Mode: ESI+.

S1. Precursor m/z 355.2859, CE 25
81.0709/25.2 <C6H9+>
82.9459/7.3
83.0863/19.3 <C6H11+>
85.1020/7.5 <C6H13+>
90.9777/5.9
93.0708/6.3
95.0864/34.8 <C7H11+>
97.1021/22.8 <C7H13+>
109.1017/21.6 <C8H13+>
111.1175/11.9 <C8H15+>
113.0968/6.9 <C7H13O+>
121.1019/7.6
123.1177/16.0 <C9H15+>
125.0970/6.4 <C8H13O+>
127.1129/7.9 <C8H15O+>
133.1028/5.8 <C10H13+>
135.1171/7.0
137.1329/7.7
149.1328/6.6
151.1120/6.6
155.1432/6.3
245.2275/14.2 <C18H29+ (C3H10O4 lost)>
253.2534/8.6
263.2375/15.5
281.2457/5.7
299.2593/7.7
310.2833/8.8
355.2874/100.0 <precursor>
Result: Level 3: related to the [M+H-H2O]+ ion of 9,10-Dihydroxystearic acid, CCCCCCCCC(O)C(O)CCCCCCCC(=O)O, with +C3H4O (+56.0262 Da). That gives C21H39O4+. The formula is firmer than the structure. It comes off at 918 s.

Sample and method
Organism: Mus musculus
MS platform: Thermo Q Exactive Plus Orbitrap
Method: positive mode, reversed phase C18
Genotype: LBP overexpression knock-in (LBP KI/KI)
Time: 16 weeks
Treatment: normal diet
Material: liver
Run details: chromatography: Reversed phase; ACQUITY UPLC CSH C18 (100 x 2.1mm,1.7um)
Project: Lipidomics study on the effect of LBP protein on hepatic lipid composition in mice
